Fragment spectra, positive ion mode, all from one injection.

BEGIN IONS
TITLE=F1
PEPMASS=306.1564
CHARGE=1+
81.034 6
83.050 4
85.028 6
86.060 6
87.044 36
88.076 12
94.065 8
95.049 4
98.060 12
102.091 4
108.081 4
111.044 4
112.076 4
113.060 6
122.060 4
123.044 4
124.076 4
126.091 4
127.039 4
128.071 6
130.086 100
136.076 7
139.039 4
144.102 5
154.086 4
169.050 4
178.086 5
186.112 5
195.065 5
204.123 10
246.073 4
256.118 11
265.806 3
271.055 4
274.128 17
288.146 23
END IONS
The ion is C13H24NO7+. Retention time: 0.7 min.
Annotated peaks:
- 274.128 C12H20NO6+ (CH4O lost)
- 256.118 C12H18NO5+ (CH6O2 lost)
- 204.123 C9H18NO4+
- 195.065 C10H11O4+
- 186.112 C9H16NO3+
- 178.086 C10H12NO2+
- 154.086 C8H12NO2+
- 144.102 C7H14NO2+
- 139.039 C7H7O3+
- 136.076 C8H10NO+
- 130.086 C6H12NO2+
- 128.071 C6H10NO2+
- 126.091 C7H12NO+
- 124.076 C7H10NO+
- 123.044 C7H7O2+
- 122.060 C7H8NO+
- 113.060 C6H9O2+
- 111.044 C6H7O2+
- 108.081 C7H10N+
- 98.060 C5H8NO+
- 94.065 C6H8N+
- 88.076 C4H10NO+
- 87.044 C4H7O2+
- 86.060 C4H8NO+
- 85.028 C4H5O2+
- 83.050 C5H7O+
- 81.034 C5H5O+

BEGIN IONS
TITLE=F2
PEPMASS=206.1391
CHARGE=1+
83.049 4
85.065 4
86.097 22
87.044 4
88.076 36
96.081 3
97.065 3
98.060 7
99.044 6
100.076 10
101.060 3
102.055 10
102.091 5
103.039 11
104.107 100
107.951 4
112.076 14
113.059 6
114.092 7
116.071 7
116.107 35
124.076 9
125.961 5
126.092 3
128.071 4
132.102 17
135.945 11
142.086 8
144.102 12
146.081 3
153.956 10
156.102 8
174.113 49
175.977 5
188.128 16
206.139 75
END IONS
The ion is C9H20NO4+. Retention time: 0.9 min.
Annotated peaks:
- 206.139 C9H20NO4+ (precursor)
- 188.128 C9H18NO3+ (H2O lost)
- 174.113 C8H16NO3+ (CH4O lost)
- 156.102 C8H14NO2+ (CH6O2 lost)
- 144.102 C7H14NO2+ (C2H6O2 lost)
- 142.086 C7H12NO2+ (C2H8O2 lost)
- 132.102 C6H14NO2+ (C3H6O2 lost)
- 124.076 C7H10NO+ (C2H10O3 lost)
- 116.107 C6H14NO+ (C3H6O3 lost)
- 116.071 C5H10NO2+ (C4H10O2 lost)
- 114.092 C6H12NO+ (C3H8O3 lost)
- 113.059 C6H9O2+ (C3H11NO2 lost)
- 112.076 C6H10NO+ (C3H10O3 lost)
- 104.107 C5H14NO+
- 103.039 C4H7O3+
- 102.091 C5H12NO+
- 102.055 C4H8NO2+
- 100.076 C5H10NO+
- 99.044 C5H7O2+
- 98.060 C5H8NO+
- 88.076 C4H10NO+
- 87.044 C4H7O2+
- 86.097 C5H12N+

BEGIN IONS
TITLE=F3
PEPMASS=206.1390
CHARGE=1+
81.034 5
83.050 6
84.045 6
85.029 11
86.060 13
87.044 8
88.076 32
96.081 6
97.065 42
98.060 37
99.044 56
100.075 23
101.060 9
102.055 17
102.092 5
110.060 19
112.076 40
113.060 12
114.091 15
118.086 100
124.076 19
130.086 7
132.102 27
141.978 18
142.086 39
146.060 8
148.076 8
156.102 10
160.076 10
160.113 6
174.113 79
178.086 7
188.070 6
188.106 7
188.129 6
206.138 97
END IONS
The ion is C9H20NO4+. Retention time: 1.2 min.
Annotated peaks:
- 206.138 C9H20NO4+ (precursor)
- 188.129 C9H18NO3+ (H2O lost)
- 174.113 C8H16NO3+ (CH4O lost)
- 156.102 C8H14NO2+ (CH6O2 lost)
- 142.086 C7H12NO2+ (C2H8O2 lost)
- 132.102 C6H14NO2+ (C3H6O2 lost)
- 130.086 C6H12NO2+ (C3H8O2 lost)
- 124.076 C7H10NO+ (C2H10O3 lost)
- 118.086 C5H12NO2+ (C4H8O2 lost)
- 114.091 C6H12NO+ (C3H8O3 lost)
- 113.060 C6H9O2+ (C3H11NO2 lost)
- 112.076 C6H10NO+ (C3H10O3 lost)
- 110.060 C6H8NO+ (C3H12O3 lost)
- 102.092 C5H12NO+
- 102.055 C4H8NO2+
- 101.060 C5H9O2+
- 100.075 C5H10NO+
- 99.044 C5H7O2+
- 98.060 C5H8NO+
- 97.065 C6H9O+
- 96.081 C6H10N+
- 88.076 C4H10NO+
- 87.044 C4H7O2+
- 86.060 C4H8NO+
- 85.029 C4H5O2+
- 84.045 C4H6NO+
- 83.050 C5H7O+
- 81.034 C5H5O+

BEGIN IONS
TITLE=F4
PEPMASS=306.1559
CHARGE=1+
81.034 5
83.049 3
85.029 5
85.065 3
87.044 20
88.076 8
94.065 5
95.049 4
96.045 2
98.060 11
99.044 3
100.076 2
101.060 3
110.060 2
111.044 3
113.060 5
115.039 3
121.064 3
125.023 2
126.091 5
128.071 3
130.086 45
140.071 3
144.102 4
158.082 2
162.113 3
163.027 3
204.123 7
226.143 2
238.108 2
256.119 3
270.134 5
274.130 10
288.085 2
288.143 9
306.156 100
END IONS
The ion is C13H24NO7+. Retention time: 0.9 min.
Annotated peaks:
- 306.156 C13H24NO7+ (precursor)
- 274.130 C12H20NO6+ (CH4O lost)
- 270.134 C13H20NO5+ (2 H2O lost)
- 256.119 C12H18NO5+ (CH6O2 lost)
- 238.108 C12H16NO4+ (CH8O3 lost)
- 226.143 C12H20NO3+ (CH4O4 lost)
- 204.123 C9H18NO4+
- 162.113 C7H16NO3+
- 158.082 C7H12NO3+
- 144.102 C7H14NO2+
- 140.071 C7H10NO2+
- 130.086 C6H12NO2+
- 128.071 C6H10NO2+
- 126.091 C7H12NO+
- 125.023 C6H5O3+
- 121.064 C8H9O+
- 115.039 C5H7O3+
- 113.060 C6H9O2+
- 111.044 C6H7O2+
- 110.060 C6H8NO+
- 101.060 C5H9O2+
- 100.076 C5H10NO+
- 99.044 C5H7O2+
- 98.060 C5H8NO+
- 96.045 C5H6NO+
- 95.049 C6H7O+
- 94.065 C6H8N+
- 88.076 C4H10NO+
- 87.044 C4H7O2+
- 85.065 C5H9O+
- 85.029 C4H5O2+
- 83.049 C5H7O+
- 81.034 C5H5O+

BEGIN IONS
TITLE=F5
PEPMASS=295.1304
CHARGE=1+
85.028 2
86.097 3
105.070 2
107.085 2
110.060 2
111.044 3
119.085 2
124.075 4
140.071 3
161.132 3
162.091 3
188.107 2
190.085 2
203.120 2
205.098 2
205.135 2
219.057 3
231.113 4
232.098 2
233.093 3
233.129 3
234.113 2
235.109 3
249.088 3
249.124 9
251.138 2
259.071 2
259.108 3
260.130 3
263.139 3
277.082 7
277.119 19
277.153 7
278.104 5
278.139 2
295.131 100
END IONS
The ion is C14H19N2O5+. Retention time: 1.0 min.
Annotated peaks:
- 295.131 C14H19N2O5+ (precursor)
- 277.119 C14H17N2O4+ (H2O lost)
- 259.108 C14H15N2O3+ (2 H2O lost)
- 249.124 C13H17N2O3+ (CH2O2 lost)
- 249.088 C12H13N2O4+ (C2H6O lost)
- 235.109 C12H15N2O3+ (C2H4O2 lost)
- 234.113 C13H16NO3+ (CH3NO2 lost)
- 233.129 C13H17N2O2+ (CH2O3 lost)
- 233.093 C12H13N2O3+ (C2H6O2 lost)
- 232.098 C13H14NO3+ (CH5NO2 lost)
- 231.113 C13H15N2O2+ (CH2O2 + H2O lost)
- 205.135 C12H17N2O+ (C2H2O4 lost)
- 205.098 C11H13N2O2+ (C3H6O3 lost)
- 190.085 C11H12NO2+
- 188.107 C12H14NO+
- 162.091 C10H12NO+
- 161.132 C12H17+
- 140.071 C7H10NO2+
- 124.075 C7H10NO+
- 119.085 C9H11+
- 111.044 C6H7O2+
- 110.060 C6H8NO+
- 107.085 C8H11+
- 105.070 C8H9+
- 86.097 C5H12N+
- 85.028 C4H5O2+

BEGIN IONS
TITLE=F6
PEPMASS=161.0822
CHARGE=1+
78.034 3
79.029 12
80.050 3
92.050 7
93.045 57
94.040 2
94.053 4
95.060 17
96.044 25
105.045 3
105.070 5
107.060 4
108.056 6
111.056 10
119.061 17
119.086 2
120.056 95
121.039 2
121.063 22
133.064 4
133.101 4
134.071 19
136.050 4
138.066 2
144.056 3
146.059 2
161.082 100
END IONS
The ion is C8H9N4+. Retention time: 0.3 min.
Annotated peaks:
- 161.082 C8H9N4+ (precursor)
- 134.071 C7H8N3+ (HCN lost)
- 121.063 C6H7N3+•
- 120.056 C6H6N3+ (C2H3N lost)
- 119.061 C7H7N2+ (CH2N2 lost)
- 108.056 C5H6N3+ (C3H3N lost)
- 107.060 C6H7N2+ (C2H2N2 lost)
- 95.060 C5H7N2+ (C3H2N2 lost)
- 93.045 C5H5N2+ (C3H4N2 lost)
- 92.050 C6H6N+ (C2H3N3 lost)
- 79.029 C4H3N2+ (C4H6N2 lost)

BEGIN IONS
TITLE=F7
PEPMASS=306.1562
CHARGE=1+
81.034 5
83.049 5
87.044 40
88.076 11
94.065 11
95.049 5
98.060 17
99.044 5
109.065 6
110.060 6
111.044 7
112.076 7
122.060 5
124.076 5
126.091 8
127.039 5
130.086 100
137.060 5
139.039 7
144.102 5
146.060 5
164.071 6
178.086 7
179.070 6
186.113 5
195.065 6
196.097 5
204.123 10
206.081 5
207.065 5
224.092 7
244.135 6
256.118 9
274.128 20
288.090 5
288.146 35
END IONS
The ion is C13H24NO7+. Retention time: 1.0 min.
Annotated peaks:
- 288.146 C13H22NO6+ (H2O lost)
- 274.128 C12H20NO6+ (CH4O lost)
- 256.118 C12H18NO5+ (CH6O2 lost)
- 224.092 C11H14NO4+ (C2H10O3 lost)
- 207.065 C11H11O4+ (C2H13NO3 lost)
- 206.081 C11H12NO3+
- 204.123 C9H18NO4+
- 196.097 C10H14NO3+
- 195.065 C10H11O4+
- 186.113 C9H16NO3+
- 179.070 C10H11O3+
- 178.086 C10H12NO2+
- 164.071 C9H10NO2+
- 146.060 C9H8NO+
- 144.102 C7H14NO2+
- 139.039 C7H7O3+
- 137.060 C8H9O2+
- 130.086 C6H12NO2+
- 127.039 C6H7O3+
- 126.091 C7H12NO+
- 124.076 C7H10NO+
- 122.060 C7H8NO+
- 112.076 C6H10NO+
- 111.044 C6H7O2+
- 110.060 C6H8NO+
- 109.065 C7H9O+
- 99.044 C5H7O2+
- 98.060 C5H8NO+
- 95.049 C6H7O+
- 94.065 C6H8N+
- 88.076 C4H10NO+
- 87.044 C4H7O2+
- 83.049 C5H7O+
- 81.034 C5H5O+

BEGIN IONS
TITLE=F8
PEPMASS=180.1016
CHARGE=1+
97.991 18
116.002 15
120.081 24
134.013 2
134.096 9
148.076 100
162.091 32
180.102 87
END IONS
The ion is C10H14NO2+. Retention time: 1.2 min.
Annotated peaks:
- 180.102 C10H14NO2+ (precursor)
- 162.091 C10H12NO+ (H2O lost)
- 148.076 C9H10NO+ (CH4O lost)
- 134.096 C9H12N+ (CH2O2 lost)
- 120.081 C8H10N+ (C2H4O2 lost)

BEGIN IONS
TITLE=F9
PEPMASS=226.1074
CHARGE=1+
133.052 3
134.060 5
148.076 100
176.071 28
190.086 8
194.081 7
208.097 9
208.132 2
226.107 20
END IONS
The ion is C11H16NO4+. Retention time: 1.0 min.
Annotated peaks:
- 226.107 C11H16NO4+ (precursor)
- 208.097 C11H14NO3+ (H2O lost)
- 194.081 C10H12NO3+ (CH4O lost)
- 190.086 C11H12NO2+ (2 H2O lost)
- 176.071 C10H10NO2+ (CH6O2 lost)
- 148.076 C9H10NO+ (C2H6O3 lost)
- 134.060 C8H8NO+ (C3H8O3 lost)

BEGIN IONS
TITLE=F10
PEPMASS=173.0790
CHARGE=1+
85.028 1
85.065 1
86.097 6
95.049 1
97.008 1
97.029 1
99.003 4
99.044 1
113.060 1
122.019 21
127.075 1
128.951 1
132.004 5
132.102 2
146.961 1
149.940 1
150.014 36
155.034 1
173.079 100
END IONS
No confident match or formula. Retention time: 1.0 min.

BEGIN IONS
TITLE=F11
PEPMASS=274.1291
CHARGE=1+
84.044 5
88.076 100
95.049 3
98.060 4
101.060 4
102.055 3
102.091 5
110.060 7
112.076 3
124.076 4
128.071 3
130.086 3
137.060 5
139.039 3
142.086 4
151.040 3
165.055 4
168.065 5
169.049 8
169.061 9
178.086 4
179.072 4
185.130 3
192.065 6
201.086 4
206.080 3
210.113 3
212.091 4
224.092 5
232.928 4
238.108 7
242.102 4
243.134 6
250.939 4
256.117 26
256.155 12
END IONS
Tentative composition C12H20NO6+. Retention time: 1.1 min.
Annotated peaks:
- 256.117 C12H18NO5+ (H2O lost)
- 242.102 C11H16NO5+ (CH4O lost)
- 238.108 C12H16NO4+ (2 H2O lost)
- 224.092 C11H14NO4+ (CH6O2 lost)
- 192.065 C10H10NO3+ (C2H10O3 lost)
- 178.086 C10H12NO2+ (C2H8O4 lost)
- 169.049 C8H9O4+
- 168.065 C8H10NO3+
- 137.060 C8H9O2+
- 110.060 C6H8NO+
- 102.091 C5H12NO+
- 98.060 C5H8NO+
- 88.076 C4H10NO+
- 84.044 C4H6NO+

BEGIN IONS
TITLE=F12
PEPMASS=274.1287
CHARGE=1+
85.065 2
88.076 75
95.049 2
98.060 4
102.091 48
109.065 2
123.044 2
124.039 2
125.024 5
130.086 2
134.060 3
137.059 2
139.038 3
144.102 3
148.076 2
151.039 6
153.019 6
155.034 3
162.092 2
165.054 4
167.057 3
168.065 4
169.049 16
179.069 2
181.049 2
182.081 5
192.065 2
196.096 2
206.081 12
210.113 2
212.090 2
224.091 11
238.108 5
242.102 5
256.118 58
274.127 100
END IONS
The ion is C12H20NO6+. Retention time: 0.9 min.
Annotated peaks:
- 274.127 C12H20NO6+ (precursor)
- 256.118 C12H18NO5+ (H2O lost)
- 242.102 C11H16NO5+ (CH4O lost)
- 238.108 C12H16NO4+ (2 H2O lost)
- 224.091 C11H14NO4+ (CH6O2 lost)
- 206.081 C11H12NO3+ (CH8O3 lost)
- 182.081 C9H12NO3+ (C3H8O3 lost)
- 169.049 C8H9O4+
- 168.065 C8H10NO3+
- 165.054 C9H9O3+
- 125.024 C6H5O3+
- 102.091 C5H12NO+
- 98.060 C5H8NO+
- 88.076 C4H10NO+

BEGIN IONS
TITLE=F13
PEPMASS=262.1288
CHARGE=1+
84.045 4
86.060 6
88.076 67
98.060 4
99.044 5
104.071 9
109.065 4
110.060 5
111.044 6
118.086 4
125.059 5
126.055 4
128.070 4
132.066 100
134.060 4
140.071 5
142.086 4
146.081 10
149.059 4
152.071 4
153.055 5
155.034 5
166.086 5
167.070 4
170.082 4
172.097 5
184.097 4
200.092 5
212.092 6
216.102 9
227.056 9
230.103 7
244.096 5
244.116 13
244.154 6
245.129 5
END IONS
C11H20NO6+; most likely C11H19NO6 as [M+H]+. No structure assigned. Retention time: 1.0 min.
Annotated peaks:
- 230.103 C10H16NO5+ (CH4O lost)
- 212.092 C10H14NO4+ (CH6O2 lost)
- 200.092 C9H14NO4+ (C2H6O2 lost)
- 172.097 C8H14NO3+ (C3H6O3 lost)
- 167.070 C9H11O3+ (C2H9NO3 lost)
- 166.086 C9H12NO2+ (C2H8O4 lost)
- 153.055 C8H9O3+
- 152.071 C8H10NO2+
- 146.081 C6H12NO3+
- 142.086 C7H12NO2+
- 140.071 C7H10NO2+
- 132.066 C5H10NO3+
- 128.070 C6H10NO2+
- 125.059 C7H9O2+
- 111.044 C6H7O2+
- 110.060 C6H8NO+
- 104.071 C4H10NO2+
- 99.044 C5H7O2+
- 88.076 C4H10NO+
- 86.060 C4H8NO+
- 84.045 C4H6NO+

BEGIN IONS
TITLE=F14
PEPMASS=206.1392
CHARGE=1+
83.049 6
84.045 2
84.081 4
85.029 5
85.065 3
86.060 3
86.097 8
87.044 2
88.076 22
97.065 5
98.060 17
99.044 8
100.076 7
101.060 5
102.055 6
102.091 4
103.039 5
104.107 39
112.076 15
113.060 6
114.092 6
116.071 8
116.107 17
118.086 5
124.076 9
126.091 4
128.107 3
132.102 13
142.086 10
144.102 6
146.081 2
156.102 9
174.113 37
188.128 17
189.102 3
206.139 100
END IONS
The ion is C9H20NO4+. Retention time: 0.7 min.
Annotated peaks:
- 206.139 C9H20NO4+ (precursor)
- 188.128 C9H18NO3+ (H2O lost)
- 174.113 C8H16NO3+ (CH4O lost)
- 156.102 C8H14NO2+ (CH6O2 lost)
- 146.081 C6H12NO3+ (C3H8O lost)
- 144.102 C7H14NO2+ (C2H6O2 lost)
- 142.086 C7H12NO2+ (C2H8O2 lost)
- 132.102 C6H14NO2+ (C3H6O2 lost)
- 128.107 C7H14NO+ (C2H6O3 lost)
- 126.091 C7H12NO+ (C2H8O3 lost)
- 124.076 C7H10NO+ (C2H10O3 lost)
- 118.086 C5H12NO2+ (C4H8O2 lost)
- 116.107 C6H14NO+ (C3H6O3 lost)
- 116.071 C5H10NO2+ (C4H10O2 lost)
- 114.092 C6H12NO+ (C3H8O3 lost)
- 113.060 C6H9O2+ (C3H11NO2 lost)
- 112.076 C6H10NO+ (C3H10O3 lost)
- 104.107 C5H14NO+
- 103.039 C4H7O3+
- 102.091 C5H12NO+
- 102.055 C4H8NO2+
- 101.060 C5H9O2+
- 100.076 C5H10NO+
- 99.044 C5H7O2+
- 98.060 C5H8NO+
- 97.065 C6H9O+
- 88.076 C4H10NO+
- 87.044 C4H7O2+
- 86.097 C5H12N+
- 86.060 C4H8NO+
- 85.065 C5H9O+
- 85.029 C4H5O2+
- 84.081 C5H10N+
- 84.045 C4H6NO+
- 83.049 C5H7O+

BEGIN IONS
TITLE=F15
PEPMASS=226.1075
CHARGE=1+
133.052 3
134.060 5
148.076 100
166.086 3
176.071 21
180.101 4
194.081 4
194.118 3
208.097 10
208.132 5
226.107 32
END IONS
C11H16NO4+; most likely C11H15NO4 as [M+H]+. No structure assigned. Retention time: 1.2 min.
Annotated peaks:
- 226.107 C11H16NO4+ (precursor)
- 208.097 C11H14NO3+ (H2O lost)
- 176.071 C10H10NO2+ (CH6O2 lost)
- 148.076 C9H10NO+ (C2H6O3 lost)
- 134.060 C8H8NO+ (C3H8O3 lost)

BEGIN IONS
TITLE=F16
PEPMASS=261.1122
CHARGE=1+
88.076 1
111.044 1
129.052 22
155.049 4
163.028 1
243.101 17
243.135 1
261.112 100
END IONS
No confident match or formula. Retention time: 0.9 min.

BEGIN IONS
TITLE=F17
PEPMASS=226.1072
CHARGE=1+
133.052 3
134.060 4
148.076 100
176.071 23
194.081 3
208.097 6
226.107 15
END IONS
C11H16NO4+; most likely C11H15NO4 as [M+H]+. No structure assigned. Retention time: 1.1 min.
Annotated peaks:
- 226.107 C11H16NO4+ (precursor)
- 208.097 C11H14NO3+ (H2O lost)
- 176.071 C10H10NO2+ (CH6O2 lost)
- 148.076 C9H10NO+ (C2H6O3 lost)

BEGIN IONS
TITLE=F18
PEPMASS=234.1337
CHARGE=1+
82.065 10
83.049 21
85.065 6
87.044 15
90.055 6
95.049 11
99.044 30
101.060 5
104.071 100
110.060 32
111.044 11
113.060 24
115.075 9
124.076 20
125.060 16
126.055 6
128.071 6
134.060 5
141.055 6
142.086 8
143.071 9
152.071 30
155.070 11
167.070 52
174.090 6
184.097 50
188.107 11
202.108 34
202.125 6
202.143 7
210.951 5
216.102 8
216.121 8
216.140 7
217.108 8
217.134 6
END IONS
The ion is C10H20NO5+. Retention time: 1.2 min.
Annotated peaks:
- 217.108 C10H17O5+ (NH3 lost)
- 202.108 C9H16NO4+ (CH4O lost)
- 184.097 C9H14NO3+ (CH6O2 lost)
- 167.070 C9H11O3+ (CH9NO2 lost)
- 155.070 C8H11O3+ (C2H9NO2 lost)
- 152.071 C8H10NO2+ (C2H10O3 lost)
- 143.071 C7H11O3+ (C3H9NO2 lost)
- 142.086 C7H12NO2+ (C3H8O3 lost)
- 141.055 C7H9O3+ (C3H11NO2 lost)
- 134.060 C8H8NO+
- 128.071 C6H10NO2+
- 126.055 C6H8NO2+
- 125.060 C7H9O2+
- 124.076 C7H10NO+
- 115.075 C6H11O2+
- 113.060 C6H9O2+
- 111.044 C6H7O2+
- 110.060 C6H8NO+
- 104.071 C4H10NO2+
- 101.060 C5H9O2+
- 99.044 C5H7O2+
- 95.049 C6H7O+
- 90.055 C3H8NO2+
- 87.044 C4H7O2+
- 85.065 C5H9O+
- 83.049 C5H7O+
- 82.065 C5H8N+

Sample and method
Source given for the study: environmental samples
Mass spectrometer: Q Exactive
Method: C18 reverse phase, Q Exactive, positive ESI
Extract: solid phase extraction (PPL), methanol
Material: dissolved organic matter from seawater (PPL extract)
Setting: Station M
Data set: Lab ETNP 2017 and 2018
Repository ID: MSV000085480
